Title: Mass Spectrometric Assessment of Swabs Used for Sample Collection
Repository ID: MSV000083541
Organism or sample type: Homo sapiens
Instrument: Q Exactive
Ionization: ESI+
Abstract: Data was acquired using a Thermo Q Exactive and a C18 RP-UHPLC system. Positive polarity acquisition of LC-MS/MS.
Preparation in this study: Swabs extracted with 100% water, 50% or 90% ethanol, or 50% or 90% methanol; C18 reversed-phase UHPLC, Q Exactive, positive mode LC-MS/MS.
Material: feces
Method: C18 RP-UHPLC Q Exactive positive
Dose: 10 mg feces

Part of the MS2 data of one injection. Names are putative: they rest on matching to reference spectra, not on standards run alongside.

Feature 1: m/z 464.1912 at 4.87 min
429.2498:2 341.1010:1 241.1434:2 237.0757:2 227.1281:2 193.0859:21[C11H13O3+] 150.0631:5 150.0267:2
149.0597:100[C9H9O2+] 149.0234:47[C8H5O3+] 139.1116:2 125.0959:1 105.0334:13[C7H5O+] 89.0597:18[C4H9O2+]
ID: C23H30NO9+; most likely C23H26O9 as [M+NH4]+. No structure assigned. Estimated probability 0.99.
Chance of each structure for C23H26O9 [M+NH4]+: O=C(OCCOCCOC(=O)c1ccccc1C(=O)OCCOCCO)c1ccccc1 (in silico) (0.23); none of these (0.77)

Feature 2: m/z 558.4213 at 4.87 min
447.3470:2 233.1746:5[C12H25O4+] 175.1330:14[C9H19O3+] 143.1067:1 117.0910:38[C6H13O2+] 115.0754:5[C6H11O2+] 109.1011:1 101.0960:2
99.0805:3 89.0598:2 81.0700:1 60.0530:1 59.0496:100[C3H7O+] 57.0340:8[C3H5O+]
ID: [M+NH4]+ of C27H56O10: PPG (9), CC(O)COC(C)COC(C)COC(C)COC(C)COC(C)COC(C)COC(C)COC(C)CO. Class: Organooxygen compounds. Estimated probability 0.97.
Chance of each structure for C27H56O10 [M+NH4]+: PPG (9), CC(O)COC(C)COC(C)COC(C)COC(C)COC(C)COC(C)COC(C)COC(C)CO (0.97); none of these (0.03)

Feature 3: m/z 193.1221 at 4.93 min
193.1223:34[C12H17O2+ precursor] 175.1482:28 175.1120:16[C12H15O+ (loss of H2O)] 147.1168:50[C11H15+ (loss of CH2O2)] 135.1168:100[C10H15+ (loss of C2H2O2)] 135.0441:30[C8H7O2+ (loss of C4H10)] 133.1012:76[C10H13+ (loss of C2H4O2)] 119.0855:27[C9H11+ (loss of C3H6O2)]
107.0857:18[C8H11+ (loss of C4H6O2)] 105.0699:34[C8H9+ (loss of C4H8O2)] 93.0699:60[C7H9+] 91.0543:21[C7H7+] 81.0700:18[C6H9+] 58.0655:12
ID: Composition C12H17O2+; not identified further. Estimated probability 1.00.

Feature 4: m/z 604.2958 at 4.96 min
287.1638:15[C18H23O3+] 227.1432:100[C16H19O+] 209.1326:13[C16H17+] 185.1325:16[C14H17+] 183.1169:12[C14H15+] 169.1012:35[C13H13+] 167.0854:10[C13H11+] 147.0806:10[C10H11O+]
143.0856:39[C11H11+] 141.0699:10[C11H9+] 129.0699:15[C10H9+] 117.0697:15[C9H9+] 105.0699:14[C8H9+] 95.0491:32[C6H7O+]
ID: C28H46NO13+; most likely C28H42O13 as [M+NH4]+. No structure assigned. Estimated probability 0.99.

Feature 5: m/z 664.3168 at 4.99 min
287.1635:36[C18H23O3+] 227.1434:100[C16H19O+] 209.1324:24[C16H17+] 185.1324:37[C14H17+] 169.1011:72[C13H13+] 167.0854:14[C13H11+] 157.1011:13[C12H13+] 143.0855:22[C11H11+]
141.0699:19[C11H9+] 129.0698:17[C10H9+] 117.0697:14[C9H9+] 105.0698:12[C8H9+] 95.0491:82[C6H7O+] 79.0544:15[C6H7+]
ID: C30H50NO15+; most likely C30H46O15 as [M+NH4]+. No structure assigned. Estimated probability 0.92.

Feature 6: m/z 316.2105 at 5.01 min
279.1949:20 183.1016:100[C10H15O3+] 165.0909:43[C10H13O2+] 155.1067:17[C9H15O2+] 149.0598:67[C9H9O2+] 147.0802:21[C10H11O+] 127.0752:42[C7H11O2+] 123.0805:43[C8H11O+]
119.0854:25[C9H11+] 109.1011:18[C8H13+] 99.0441:21[C5H7O2+] 95.0854:25[C7H11+] 93.0698:26[C7H9+] 81.0700:32[C6H9+]
ID: C16H30NO5+; most likely C16H26O5 as [M+NH4]+. No structure assigned. Estimated probability 0.96.

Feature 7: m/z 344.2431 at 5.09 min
309.2051:49[C18H29O4+ (loss of H2O + NH3)] 291.1949:100[C18H27O3+ (loss of 2 H2O + NH3)] 273.1844:68[C18H25O2+ (loss of H9NO3)] 263.2001:35[C17H27O2+ (loss of CH7NO3)] 255.1743:17[C18H23O+ (loss of H11NO4)] 245.1895:14[C17H25O+ (loss of CH9NO4)] 135.1167:22[C10H15+] 121.1011:32[C9H13+]
109.1012:14[C8H13+] 107.0855:14[C8H11+] 95.0855:26[C7H11+] 93.0699:16[C7H9+] 81.0700:21[C6H9+] 67.0546:15[C5H7+]
ID: C18H34NO5+; most likely C18H30O5 as [M+NH4]+. No structure assigned. Estimated probability 0.98.

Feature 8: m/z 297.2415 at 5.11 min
279.2314:59[C18H31O2+ (loss of H2O)] 135.1168:26[C10H15+] 123.1167:26[C9H15+] 121.1012:42[C9H13+] 109.1012:56[C8H13+] 107.0855:30[C8H11+] 97.1011:24[C7H13+] 95.0855:99[C7H11+]
93.0699:33[C7H9+] 81.0701:100[C6H9+] 71.0858:26[C5H11+] 69.0702:35[C5H9+] 67.0546:67[C5H7+] 57.0704:33[C4H9+]
ID: Composition C18H33O3+; not identified further. Estimated probability 1.00.

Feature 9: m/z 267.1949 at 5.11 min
267.1954:69[C16H27O3+ precursor] 249.1847:100[C16H25O2+ (loss of H2O)] 133.1011:17[C10H13+] 121.1012:25[C9H13+] 109.1010:17[C8H13+] 109.0648:34[C7H9O+] 107.0856:28[C8H11+] 95.0855:41[C7H11+]
95.0492:21[C6H7O+] 93.0698:33[C7H9+] 81.0701:36[C6H9+] 79.0544:18[C6H7+] 69.0703:19[C5H9+] 67.0545:21[C5H7+]
ID: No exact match. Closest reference: FA 18:3;O ([M+H]+ 295.2268), shifted by -28.0313 (-C2H4). (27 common, 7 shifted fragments) That gives C16H26O3 ([M+H]+). Most simply C2H4 fewer (chain two carbons shorter), position undetermined. The formula is firmer than the structure.

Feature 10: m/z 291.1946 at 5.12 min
291.1949:100[C18H27O3+ precursor] 273.1852:64[C18H25O2+ (loss of H2O)] 245.1897:27[C17H25O+ (loss of CH2O2)] 166.0860:38 145.1009:27[C11H13+] 121.1011:58[C9H13+] 119.0855:26[C9H11+] 107.0855:36[C8H11+]
95.0854:40[C7H11+] 93.0700:32[C7H9+] 81.0700:30[C6H9+] 79.0543:30[C6H7+] 69.0702:29[C5H9+] 67.0545:34[C5H7+]
ID: Composition C18H27O3+; not identified further. Estimated probability 1.00.

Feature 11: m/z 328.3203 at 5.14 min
328.3206:100[C20H42NO2+ precursor] 293.2102:14 155.1065:8[C9H15O2+] 127.1117:9[C8H15O+] 121.1010:10[C9H13+] 111.0804:16[C7H11O+] 109.1012:11[C8H13+] 107.0855:8[C8H11+]
99.0440:14[C5H7O2+] 95.0856:14[C7H11+] 93.0699:57[C7H9+] 91.0543:13[C7H7+] 81.0700:13[C6H9+] 67.0545:11[C5H7+]
ID: The ion is best explained as C20H42NO2+.

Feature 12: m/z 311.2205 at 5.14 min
293.2099:88[C18H29O3+ (loss of H2O)] 275.1997:57[C18H27O2+ (loss of 2 H2O)] 165.1272:38[C11H17O+] 163.1119:42[C11H15O+] 155.1066:92[C9H15O2+] 127.1117:100[C8H15O+] 121.1011:36[C9H13+] 109.1012:56[C8H13+]
107.0856:45[C8H11+] 97.1011:38[C7H13+] 95.0855:47[C7H11+] 93.0698:37[C7H9+] 83.0856:37[C6H11+] 81.0700:53[C6H9+]
ID: Composition C18H31O4+; not identified further. Estimated probability 1.00.

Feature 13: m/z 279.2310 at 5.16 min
279.2310:59[C18H31O2+ precursor] 135.1167:26[C10H15+] 133.1011:20[C10H13+] 123.1168:29[C9H15+] 121.1011:30[C9H13+] 113.0960:37[C7H13O+] 109.1012:53[C8H13+] 107.0855:29[C8H11+]
95.0855:100[C7H11+] 93.0698:34[C7H9+] 85.1013:34[C6H13+] 81.0700:95[C6H9+] 69.0702:28[C5H9+] 67.0546:67[C5H7+]
ID: Composition C18H31O2+; not identified further. Estimated probability 1.00.

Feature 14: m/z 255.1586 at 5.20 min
227.1279:100[C12H19O4+ (loss of C2H4)] 181.1222:14[C11H17O2+ (loss of C3H6O2)] 163.1117:72[C11H15O+ (loss of C3H8O3)] 145.1012:25[C11H13+] 135.1167:45[C10H15+] 121.1011:14[C9H13+] 119.0855:8[C9H11+] 109.1011:6[C8H13+]
107.0855:16[C8H11+] 95.0855:23[C7H11+] 93.0699:15[C7H9+] 83.0856:8[C6H11+] 81.0700:11[C6H9+] 79.0543:8[C6H7+]
ID: C14H23O4+; most likely C14H22O4 as [M+H]+. No structure assigned. Estimated probability 1.00.

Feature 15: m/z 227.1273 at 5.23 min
227.1277:100[C12H19O4+ precursor] 163.1118:75[C11H15O+ (loss of CH2O2 + H2O)] 162.0074:41 145.1011:30[C11H13+ (loss of CH6O4)] 135.1168:54[C10H15+ (loss of C2H4O4)] 125.0962:25[C8H13O+] 121.1009:28[C9H13+] 109.1013:34[C8H13+]
107.0854:25[C8H11+] 95.0856:31[C7H11+] 93.0699:22[C7H9+] 84.9598:33 81.0699:21[C6H9+] 55.0547:19[C4H7+]
ID: Composition C12H19O4+; not identified further. Estimated probability 1.00. Possibly an in-source product of 14.

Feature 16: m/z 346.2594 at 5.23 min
311.2209:8[C18H31O4+ (loss of H2O + NH3)] 293.2108:13[C18H29O3+ (loss of 2 H2O + NH3)] 275.2002:5[C18H27O2+ (loss of H9NO3)] 266.2192:8 265.2159:100[C17H29O2+ (loss of CH7NO3)] 247.2055:11[C17H27O+ (loss of CH9NO4)] 229.1951:5[C17H25+] 123.1168:12[C9H15+]
121.1012:5[C9H13+] 109.1012:9[C8H13+] 107.0855:4[C8H11+] 95.0855:12[C7H11+] 81.0700:15[C6H9+] 67.0545:10[C5H7+]
ID: C18H36NO5+; most likely C18H32O5 as [M+NH4]+. No structure assigned. Estimated probability 0.96.

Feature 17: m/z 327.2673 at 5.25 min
327.2690:100[C23H35O+ precursor] 309.2571:41[C23H33+ (loss of H2O)] 215.1798:17[C16H23+] 201.1638:21[C15H21+] 175.1482:9[C13H19+] 161.1325:46[C12H17+] 149.1325:13[C11H17+] 147.1169:24[C11H15+]
121.1012:13[C9H13+] 109.1012:11[C8H13+] 107.0856:16[C8H11+] 95.0856:12[C7H11+] 93.0699:11[C7H9+] 81.0700:12[C6H9+]
ID: Composition C23H35O+; not identified further. Estimated probability 1.00.

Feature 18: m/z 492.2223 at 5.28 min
193.0853:6[C11H13O3+] 165.0910:17[C10H13O2+] 164.0787:4 163.0754:100[C10H11O2+] 149.0954:5[C10H13O+] 149.0597:33[C9H9O2+] 149.0234:53[C8H5O3+] 109.1011:4[C8H13+]
107.0855:4[C8H11+] 105.0335:28[C7H5O+] 95.0855:6[C7H11+] 89.0597:22[C4H9O2+] 81.0700:6[C6H9+] 59.0496:12[C3H7O+]
ID: C25H34NO9+; most likely C25H30O9 as [M+NH4]+. No structure assigned. Estimated probability 0.93.

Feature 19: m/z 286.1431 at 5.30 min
286.1432:60[C17H20NO3+ precursor] 202.0578:6 201.0545:100[C12H9O3+ (loss of C5H11N)] 173.0597:4[C11H9O2+] 171.0440:5[C11H7O2+] 163.0754:4 149.0597:7 143.0492:4[C10H7O+]
135.0439:16[C8H7O2+] 115.0540:4[C9H7+] 112.0756:6[C6H10NO+] 86.0965:3[C5H12N+] 84.0809:3[C5H10N+ tetrahydropyridinium (piperidine type)] 69.0702:4[C5H9+]
ID: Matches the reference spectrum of Piperine. Formula C17H19NO3, ion [M+H]+, structure O=C(C=CC=Cc1ccc2c(c1)OCO2)N1CCCCC1.

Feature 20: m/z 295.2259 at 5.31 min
277.2155:100[C18H29O2+ (loss of H2O)] 151.1117:84[C10H15O+] 137.0961:63[C9H13O+] 133.1011:50[C10H13+] 121.1011:48[C9H13+] 109.1012:63[C8H13+] 107.0856:54[C8H11+] 95.0855:69[C7H11+]
93.0699:71[C7H9+] 85.0648:51[C5H9O+] 81.0700:78[C6H9+] 71.0858:59[C5H11+] 67.0545:62[C5H7+] 57.0704:56[C4H9+]
ID: Composition C18H31O3+; not identified further. Estimated probability 1.00.

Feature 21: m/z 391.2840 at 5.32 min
373.2738:20[C24H37O3+ (loss of H2O)] 355.2629:36[C24H35O2+ (loss of 2 H2O)] 337.2517:15[C24H33O+ (loss of 3 H2O)] 327.2675:24[C23H35O+ (loss of CH2O2 + H2O)] 309.2567:17[C23H33+ (loss of CH6O4)] 215.1792:11[C16H23+] 199.0961:13[C10H15O4+] 167.0337:12[C8H7O4+]
149.0233:100[C8H5O3+] 139.0753:22[C8H11O2+] 107.0854:11[C8H11+] 95.0855:17[C7H11+] 71.0858:16[C5H11+] 57.0703:12[C4H9+]
ID: Composition C24H39O4+; not identified further. Estimated probability 1.00.

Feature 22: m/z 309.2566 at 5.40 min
309.2570:100[C23H33+ precursor] 227.1796:8[C17H23+ (loss of C6H10)] 215.1796:9[C16H23+ (loss of C7H10)] 213.1638:8[C16H21+ (loss of C7H12)] 201.1637:10[C15H21+] 199.1481:9[C15H19+] 161.1325:7[C12H17+] 159.1169:6[C12H15+]
149.1325:19[C11H17+] 147.1168:8[C11H15+] 145.1012:52[C11H13+] 107.0855:7[C8H11+] 95.0855:5[C7H11+] 81.0700:5[C6H9+]
ID: Composition C23H33+; not identified further. May be an in-source fragment. Estimated probability 0.96.

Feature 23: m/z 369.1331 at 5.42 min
369.1333:4[C21H21O6+ precursor] 285.1116:32[C17H17O4+ (loss of C4H4O2)] 253.0857:15[C16H13O3+] 245.0806:5[C14H13O4+] 225.0910:4[C15H13O2+] 219.0653:6[C12H11O4+] 178.0580:4 177.0546:100[C10H9O3+]
175.0754:12[C11H11O2+] 161.0598:23[C10H9O2+] 151.0753:12[C9H11O2+] 151.0392:5[C8H7O3+] 145.0284:34[C9H5O2+] 137.0598:4[C8H9O2+]
ID: curcumin, C21H20O6, [M+H]+, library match (level 2). SMILES COc1cc(C=CC(=O)CC(=O)C=Cc2ccc(O)c(OC)c2)ccc1O The spectrum does not separate it from COc1cc(C=CC(=O)C=C(O)C=Cc2ccc(O)c(OC)c2)ccc1O.

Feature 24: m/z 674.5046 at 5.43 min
447.3455:3 233.1743:3 175.1329:16[C9H19O3+] 133.0860:8[C6H13O3+] 117.0910:40[C6H13O2+] 115.0754:4[C6H11O2+] 99.0805:2 97.1015:3
95.0856:3 89.0598:13[C4H9O2+] 83.0856:3 69.0702:4[C5H9+] 59.0496:100[C3H7O+] 57.0340:9[C3H5O+]
ID: [M+NH4]+ of C33H68O12: PPG (11), CC(O)COC(C)COC(C)COC(C)COC(C)COC(C)COC(C)COC(C)COC(C)COC(C)COC(C)CO. Estimated probability 0.92.
Chance of each structure for C33H68O12 [M+NH4]+: PPG (11), CC(O)COC(C)COC(C)COC(C)COC(C)COC(C)COC(C)COC(C)COC(C)COC(C)COC(C)CO (0.92); none of these (0.08)

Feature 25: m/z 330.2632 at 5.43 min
277.2155:52[C18H29O2+ (loss of 2 H2O + NH3)] 173.1175:47[C9H17O3+] 155.1070:38[C9H15O2+] 125.0961:34[C8H13O+] 121.1010:39[C9H13+] 109.1012:91[C8H13+] 107.0856:42[C8H11+] 97.1010:33[C7H13+]
95.0854:85[C7H11+] 93.0699:65[C7H9+] 83.0856:58[C6H11+] 81.0700:100[C6H9+] 69.0702:59[C5H9+] 67.0546:78[C5H7+]
ID: Composition C18H36NO4+; not identified further. Estimated probability 1.00.

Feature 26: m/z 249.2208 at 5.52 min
249.2211:55[C17H29O+ precursor] 231.2109:14[C17H27+ (loss of H2O)] 149.1325:33[C11H17+] 135.1168:47[C10H15+] 123.1168:15[C9H15+] 121.1012:28[C9H13+] 109.1012:48[C8H13+] 107.0855:22[C8H11+]
95.0855:100[C7H11+] 93.0699:27[C7H9+] 83.0856:12[C6H11+] 81.0700:79[C6H9+] 79.0544:12[C6H7+] 67.0546:46[C5H7+]
ID: Composition C17H29O+; not identified further. Estimated probability 1.00.

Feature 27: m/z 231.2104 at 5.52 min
231.2107:100[C17H27+ precursor] 175.1481:14[C13H19+ (loss of C4H8)] 161.1325:15[C12H17+ (loss of C5H10)] 149.1325:53[C11H17+ (loss of C6H10)] 147.1168:15[C11H15+ (loss of C6H12)] 135.1168:84[C10H15+ (loss of C7H12)] 121.1011:55[C9H13+] 109.1012:19[C8H13+]
107.0855:28[C8H11+] 95.0855:31[C7H11+] 93.0699:39[C7H9+] 81.0700:32[C6H9+] 79.0544:17[C6H7+] 67.0546:24[C5H7+]
ID: Composition C17H27+; not identified further. Estimated probability 1.00.
Chance of each structure for C17H28O [M+H-H2O]+: OC1(C2CCC3CCCCC3C2)C2CCCCC21 (0.05); 8-(cyclohepten-1-yl)spiro[4.5]decan-8-ol, OC1(C2=CCCCCC2)CCC2(CCCC2)CC1 (0.05); di(cycloocten-1-yl)methanol, OC(C1=CCCCCCC1)C1=CCCCCCC1 (0.04); none of these (0.86)

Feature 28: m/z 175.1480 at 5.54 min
175.1482:100[C13H19+ precursor] 147.1170:14[C11H15+ (loss of C2H4)] 133.1011:26[C10H13+ (loss of C3H6)] 121.1007:3[C9H13+ (loss of C4H6)] 119.0855:22[C9H11+ (loss of C4H8)] 109.1011:2[C8H13+ (loss of C5H6)] 107.0854:11[C8H11+ (loss of C5H8)] 105.0701:15[C8H9+ (loss of C5H10)]
95.0855:17[C7H11+ (loss of C6H8)] 93.0699:23[C7H9+ (loss of C6H10)] 91.0542:13[C7H7+ (loss of C6H12)] 81.0701:18[C6H9+ (loss of C7H10)] 79.0544:8[C6H7+ (loss of C7H12)] 67.0546:7[C5H7+]
ID: Composition C13H19+; not identified further. Estimated probability 1.00.

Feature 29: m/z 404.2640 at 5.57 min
387.2377:26[C20H35O7+ (loss of NH3)] 369.2277:100[C20H33O6+ (loss of H2O + NH3)] 227.1281:23[C12H19O4+] 189.1122:74[C9H17O4+] 171.1015:12[C9H15O3+] 163.0755:21[C10H11O2+] 125.0960:59[C8H13O+] 109.1013:13[C8H13+]
107.0856:18[C8H11+] 97.1011:31[C7H13+] 95.0857:16[C7H11+] 83.0856:13[C6H11+] 81.0701:18[C6H9+] 55.0547:17[C4H7+]
ID: C20H38NO7+; most likely C20H34O7 as [M+NH4]+. No structure assigned. Estimated probability 0.94.

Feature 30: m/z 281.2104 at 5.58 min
281.2106:100[C17H29O3+ precursor] 263.2003:72[C17H27O2+ (loss of H2O)] 151.1118:47[C10H15O+] 147.1169:10[C11H15+] 137.0960:18[C9H13O+] 109.1012:18[C8H13+] 107.0856:11[C8H11+] 99.0804:28[C6H11O+]
95.0855:18[C7H11+] 95.0491:15[C6H7O+] 93.0699:15[C7H9+] 81.0700:16[C6H9+] 71.0858:36[C5H11+] 67.0545:17[C5H7+]
ID: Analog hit: FA 18:3;O2 | [M+H-H2O]+ | delta -12.0000 | -C. 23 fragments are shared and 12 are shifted. That gives C17H29O3+. The link is tentative.
